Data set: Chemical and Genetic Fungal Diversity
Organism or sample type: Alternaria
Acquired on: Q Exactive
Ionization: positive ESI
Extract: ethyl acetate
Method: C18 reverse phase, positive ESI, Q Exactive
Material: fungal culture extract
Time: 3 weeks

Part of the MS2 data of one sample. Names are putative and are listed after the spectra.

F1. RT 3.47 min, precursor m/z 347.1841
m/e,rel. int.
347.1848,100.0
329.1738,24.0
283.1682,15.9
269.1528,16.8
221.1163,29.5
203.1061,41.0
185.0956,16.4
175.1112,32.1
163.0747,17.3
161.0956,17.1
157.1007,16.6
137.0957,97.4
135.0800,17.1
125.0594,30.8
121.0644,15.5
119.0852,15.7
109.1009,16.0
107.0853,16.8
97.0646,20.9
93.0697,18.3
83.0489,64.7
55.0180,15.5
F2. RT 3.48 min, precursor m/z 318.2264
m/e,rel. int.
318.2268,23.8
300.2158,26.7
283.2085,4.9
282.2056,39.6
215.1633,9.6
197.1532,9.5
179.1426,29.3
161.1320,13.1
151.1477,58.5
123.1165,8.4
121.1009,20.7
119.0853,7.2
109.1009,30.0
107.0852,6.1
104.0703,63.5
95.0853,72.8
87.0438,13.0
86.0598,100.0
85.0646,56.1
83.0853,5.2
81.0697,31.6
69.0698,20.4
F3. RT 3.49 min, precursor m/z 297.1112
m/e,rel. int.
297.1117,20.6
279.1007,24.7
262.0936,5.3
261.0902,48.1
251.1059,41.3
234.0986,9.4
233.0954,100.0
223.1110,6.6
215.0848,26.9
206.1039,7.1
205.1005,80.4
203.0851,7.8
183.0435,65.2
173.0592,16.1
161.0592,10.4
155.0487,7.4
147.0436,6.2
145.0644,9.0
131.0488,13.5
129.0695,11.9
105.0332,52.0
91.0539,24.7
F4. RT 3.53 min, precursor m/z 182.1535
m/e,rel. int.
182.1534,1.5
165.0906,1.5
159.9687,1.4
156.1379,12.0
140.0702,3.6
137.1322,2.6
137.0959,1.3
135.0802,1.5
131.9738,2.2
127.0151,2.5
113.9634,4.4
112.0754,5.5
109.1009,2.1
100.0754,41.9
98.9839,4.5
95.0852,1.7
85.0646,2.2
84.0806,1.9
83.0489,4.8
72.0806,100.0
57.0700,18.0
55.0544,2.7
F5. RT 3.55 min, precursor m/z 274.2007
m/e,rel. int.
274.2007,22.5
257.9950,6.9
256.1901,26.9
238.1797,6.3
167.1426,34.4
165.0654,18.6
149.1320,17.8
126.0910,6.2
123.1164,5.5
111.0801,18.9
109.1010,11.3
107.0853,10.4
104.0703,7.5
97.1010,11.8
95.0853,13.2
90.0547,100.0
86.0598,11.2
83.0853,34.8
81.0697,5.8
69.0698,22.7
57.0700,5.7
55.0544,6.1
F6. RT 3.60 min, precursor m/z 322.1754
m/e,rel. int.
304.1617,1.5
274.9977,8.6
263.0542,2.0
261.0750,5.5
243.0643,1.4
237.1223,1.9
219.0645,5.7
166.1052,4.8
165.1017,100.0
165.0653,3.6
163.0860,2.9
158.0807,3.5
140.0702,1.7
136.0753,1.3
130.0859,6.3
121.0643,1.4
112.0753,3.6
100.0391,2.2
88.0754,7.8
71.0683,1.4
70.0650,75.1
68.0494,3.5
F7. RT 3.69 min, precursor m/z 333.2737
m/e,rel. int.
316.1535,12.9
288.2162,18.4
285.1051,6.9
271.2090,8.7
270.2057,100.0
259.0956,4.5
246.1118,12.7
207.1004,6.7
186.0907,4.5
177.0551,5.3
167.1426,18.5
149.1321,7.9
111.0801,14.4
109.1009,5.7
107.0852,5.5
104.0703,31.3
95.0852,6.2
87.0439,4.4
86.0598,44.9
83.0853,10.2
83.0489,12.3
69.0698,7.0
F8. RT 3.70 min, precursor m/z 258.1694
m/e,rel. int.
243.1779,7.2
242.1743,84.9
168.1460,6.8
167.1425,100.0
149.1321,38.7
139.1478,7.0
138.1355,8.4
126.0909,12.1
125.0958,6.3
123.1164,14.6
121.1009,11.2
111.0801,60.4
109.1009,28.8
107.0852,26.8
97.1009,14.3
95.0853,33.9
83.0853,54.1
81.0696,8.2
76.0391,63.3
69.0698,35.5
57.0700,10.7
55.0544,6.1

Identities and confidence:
F1 (347.1841): Composition C20H27O5+; not identified further. (p = 1.00).
Assigned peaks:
m/z 55.0180 C3H3O+
m/z 83.0489 C5H7O+
m/z 93.0697 C7H9+
m/z 97.0646 C6H9O+
m/z 107.0853 C8H11+
m/z 109.1009 C8H13+
m/z 119.0852 C9H11+
m/z 121.0644 C8H9O+
m/z 125.0594 C7H9O2+
m/z 135.0800 C9H11O+
m/z 137.0957 C9H13O+
m/z 157.1007 C12H13+
m/z 161.0956 C11H13O+
m/z 163.0747 C10H11O2+
m/z 175.1112 C12H15O+
m/z 185.0956 C13H13O+
m/z 203.1061 C13H15O2+
m/z 221.1163 C13H17O3+
m/z 269.1528 C18H21O2+ loss of C2H6O3
m/z 283.1682 C19H23O2+ loss of CH2O2 + H2O
m/z 329.1738 C20H25O4+ loss of H2O
m/z 347.1848 C20H27O5+ precursor
F2 (318.2264): Ion C16H32NO5+, likely [M+H]+ of C16H31NO5; structure open.
Assigned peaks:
m/z 69.0698 C5H9+
m/z 81.0697 C6H9+
m/z 83.0853 C6H11+
m/z 85.0646 C5H9O+
m/z 86.0598 C4H8NO+
m/z 87.0438 C4H7O2+
m/z 95.0853 C7H11+
m/z 104.0703 C4H10NO2+
m/z 107.0852 C8H11+
m/z 109.1009 C8H13+
m/z 119.0853 C9H11+
m/z 151.1477 C11H19+
m/z 161.1320 C12H17+
m/z 197.1532 C12H21O2+
m/z 215.1633 C12H23O3+
m/z 282.2056 C16H28NO3+ loss of 2 H2O
m/z 300.2158 C16H30NO4+ loss of H2O
m/z 318.2268 C16H32NO5+ precursor
F3 (297.1112): Composition C18H17O4+; not identified further.
Assigned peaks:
m/z 91.0539 C7H7+
m/z 105.0332 C7H5O+
m/z 129.0695 C10H9+
m/z 131.0488 C9H7O+
m/z 145.0644 C10H9O+
m/z 147.0436 C9H7O2+
m/z 155.0487 C11H7O+
m/z 161.0592 C10H9O2+
m/z 173.0592 C11H9O2+
m/z 183.0435 C12H7O2+
m/z 203.0851 C16H11+ loss of C2H6O4
m/z 205.1005 C16H13+ loss of C2H4O4
m/z 215.0848 C17H11+ loss of CH6O4
m/z 223.1110 C16H15O+ loss of C2H2O3
m/z 233.0954 C17H13O+ loss of CH2O2 + H2O
m/z 251.1059 C17H15O2+ loss of CH2O2
m/z 261.0902 C18H13O2+ loss of 2 H2O
m/z 279.1007 C18H15O3+ loss of H2O
m/z 297.1117 C18H17O4+ precursor
F4 (182.1535): Composition C11H20NO+; not identified further.
Assigned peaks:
m/z 57.0700 C4H9+
m/z 72.0806 C4H10N+
m/z 83.0489 C5H7O+ loss of C6H13N
m/z 100.0754 C5H10NO+ loss of C6H10
m/z 112.0754 C6H10NO+ loss of C5H10
m/z 156.1379 C9H18NO+ loss of C2H2
m/z 182.1534 C11H20NO+ precursor
F5 (274.2007): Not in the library, but it fragments like 3-hydroxyundecanoyl glycine (CCCCCCCCC(O)CC(=O)NCC(=O)O) offset by +14.0157 = +CH2. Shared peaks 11, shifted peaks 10. That gives C14H27NO4 ([M+H]+). Reads as one more CH2 (methylated form or homolog). The link is tentative.
Assigned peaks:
m/z 55.0544 C4H7+
m/z 57.0700 C4H9+
m/z 69.0698 C5H9+
m/z 81.0697 C6H9+
m/z 83.0853 C6H11+
m/z 90.0547 C3H8NO2+
m/z 95.0853 C7H11+
m/z 97.1010 C7H13+
m/z 107.0853 C8H11+
m/z 109.1010 C8H13+
m/z 111.0801 C7H11O+
m/z 149.1320 C11H17+
m/z 167.1426 C11H19O+
m/z 256.1901 C14H26NO3+ loss of H2O
m/z 274.2007 C14H28NO4+ precursor
F6 (322.1754): Ion C16H24N3O4+, likely [M+H]+ of C16H23N3O4; structure open.
Assigned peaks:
m/z 70.0650 C4H8N+
m/z 88.0754 C4H10NO+
m/z 130.0859 C6H12NO2+
m/z 165.1017 C9H13N2O+
m/z 219.0645 C12H11O4+
F7 (333.2737): Ion C17H37N2O4+, likely [M+NH4]+ of C17H33NO4; structure open. (p = 0.93).
Assigned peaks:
m/z 69.0698 C5H9+
m/z 83.0489 C5H7O+
m/z 83.0853 C6H11+
m/z 86.0598 C4H8NO+
m/z 87.0439 C4H7O2+
m/z 95.0852 C7H11+
m/z 104.0703 C4H10NO2+
m/z 107.0852 C8H11+
m/z 109.1009 C8H13+
m/z 111.0801 C7H11O+
m/z 149.1321 C11H17+
m/z 167.1426 C11H19O+
m/z 270.2057 C15H28NO3+ loss of C2H9NO
m/z 288.2162 C15H30NO4+ loss of C2H7N
F8 (258.1694): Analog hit: 3-hydroxyundecanoyl glycine | CCCCCCCCC(O)CC(=O)NCC(=O)O | [M+H]+ | delta -2.0157 | -H2. (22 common, 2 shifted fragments) So [M+H]+ of C13H23NO4. Suggests two fewer hydrogens (one more ring or double bond). The scaffold is a hypothesis.
Assigned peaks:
m/z 55.0544 C4H7+
m/z 57.0700 C4H9+
m/z 69.0698 C5H9+
m/z 76.0391 C2H6NO2+
m/z 81.0696 C6H9+
m/z 83.0853 C6H11+
m/z 95.0853 C7H11+
m/z 97.1009 C7H13+
m/z 107.0852 C8H11+
m/z 109.1009 C8H13+
m/z 111.0801 C7H11O+
m/z 125.0958 C8H13O+
m/z 149.1321 C11H17+
m/z 167.1425 C11H19O+ loss of C2H5NO3
